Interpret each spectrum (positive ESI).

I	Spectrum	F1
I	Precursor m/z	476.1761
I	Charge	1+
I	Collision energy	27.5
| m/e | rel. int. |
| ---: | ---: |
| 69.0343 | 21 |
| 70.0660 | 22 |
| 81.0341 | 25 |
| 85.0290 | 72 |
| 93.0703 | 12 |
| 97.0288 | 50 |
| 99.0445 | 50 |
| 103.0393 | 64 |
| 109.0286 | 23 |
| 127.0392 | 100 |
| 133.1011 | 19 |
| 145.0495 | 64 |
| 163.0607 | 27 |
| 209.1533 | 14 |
Composition C20H30NO12+; not identified further. Estimated probability 0.99.
Assigned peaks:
- 209.1533 C13H21O2+
- 163.0607 C6H11O5+
- 145.0495 C6H9O4+
- 133.1011 C10H13+
- 127.0392 C6H7O3+
- 109.0286 C6H5O2+
- 103.0393 C4H7O3+
- 99.0445 C5H7O2+
- 97.0288 C5H5O2+
- 93.0703 C7H9+
- 85.0290 C4H5O2+
- 81.0341 C5H5O+
- 69.0343 C4H5O+

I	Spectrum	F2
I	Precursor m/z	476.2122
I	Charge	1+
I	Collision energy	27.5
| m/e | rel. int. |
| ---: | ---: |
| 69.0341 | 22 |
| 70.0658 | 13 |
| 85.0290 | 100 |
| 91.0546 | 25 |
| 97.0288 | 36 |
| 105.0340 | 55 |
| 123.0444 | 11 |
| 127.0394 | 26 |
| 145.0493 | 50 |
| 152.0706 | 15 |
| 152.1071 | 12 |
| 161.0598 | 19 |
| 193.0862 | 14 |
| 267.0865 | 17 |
Composition C21H34NO11+; not identified further. Estimated probability 0.99.
Assigned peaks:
- 267.0865 C13H15O6+
- 193.0862 C11H13O3+
- 161.0598 C10H9O2+
- 152.1071 C9H14NO+
- 152.0706 C8H10NO2+
- 145.0493 C6H9O4+
- 127.0394 C6H7O3+
- 123.0444 C7H7O2+
- 105.0340 C7H5O+
- 97.0288 C5H5O2+
- 91.0546 C7H7+
- 85.0290 C4H5O2+
- 69.0341 C4H5O+

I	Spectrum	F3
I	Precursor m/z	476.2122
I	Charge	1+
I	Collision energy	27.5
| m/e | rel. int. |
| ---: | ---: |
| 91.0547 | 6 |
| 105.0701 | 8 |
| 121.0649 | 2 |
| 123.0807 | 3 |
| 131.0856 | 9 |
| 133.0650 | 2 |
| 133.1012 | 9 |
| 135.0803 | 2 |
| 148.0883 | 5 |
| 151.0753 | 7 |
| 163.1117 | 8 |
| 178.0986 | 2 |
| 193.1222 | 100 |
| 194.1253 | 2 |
C21H34NO11+; most likely C21H30O11 as [M+NH4]+. No structure assigned. Estimated probability 0.71.
Assigned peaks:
- 193.1222 C12H17O2+
- 163.1117 C11H15O+
- 151.0753 C9H11O2+
- 133.1012 C10H13+
- 131.0856 C10H11+
- 105.0701 C8H9+
- 91.0547 C7H7+

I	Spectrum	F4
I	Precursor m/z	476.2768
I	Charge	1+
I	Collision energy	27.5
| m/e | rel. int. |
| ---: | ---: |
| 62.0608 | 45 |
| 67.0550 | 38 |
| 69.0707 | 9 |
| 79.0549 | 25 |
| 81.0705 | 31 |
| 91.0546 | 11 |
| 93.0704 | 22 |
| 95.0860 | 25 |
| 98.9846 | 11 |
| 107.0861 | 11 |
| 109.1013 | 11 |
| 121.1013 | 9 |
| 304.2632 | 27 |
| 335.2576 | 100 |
Fragments are those of a lysophosphatidylethanolamine. Mass fits LPE 18:3, C23H42NO7P, as [M+H]+.
Assigned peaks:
- 335.2576 C21H35O3+
- 304.2632 C20H34NO+
- 121.1013 C9H13+
- 109.1013 C8H13+
- 107.0861 C8H11+
- 98.9846 H4O4P+
- 95.0860 C7H11+
- 93.0704 C7H9+
- 91.0546 C7H7+
- 81.0705 C6H9+
- 79.0549 C6H7+
- 69.0707 C5H9+
- 67.0550 C5H7+
- 62.0608 C2H8NO+

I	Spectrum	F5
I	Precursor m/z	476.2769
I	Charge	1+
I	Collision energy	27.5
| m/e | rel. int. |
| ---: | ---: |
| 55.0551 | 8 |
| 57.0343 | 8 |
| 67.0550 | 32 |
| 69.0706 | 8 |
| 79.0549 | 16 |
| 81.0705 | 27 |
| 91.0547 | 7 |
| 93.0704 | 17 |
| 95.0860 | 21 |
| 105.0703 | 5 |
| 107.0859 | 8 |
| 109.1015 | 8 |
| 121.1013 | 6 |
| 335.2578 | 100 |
lysophosphatidylethanolamine; LPE 18:3; C23H42NO7P; [M+H]+.
Assigned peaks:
- 335.2578 C21H35O3+
- 121.1013 C9H13+
- 109.1015 C8H13+
- 107.0859 C8H11+
- 105.0703 C8H9+
- 95.0860 C7H11+
- 93.0704 C7H9+
- 91.0547 C7H7+
- 81.0705 C6H9+
- 79.0549 C6H7+
- 69.0706 C5H9+
- 67.0550 C5H7+
- 57.0343 C3H5O+
- 55.0551 C4H7+

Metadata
Source given for the study: Opuntia dillenii
Instrument: Q Exactive
Title: Reference metabolome of Opuntia dillenii, several tissues, redundant spectra removed
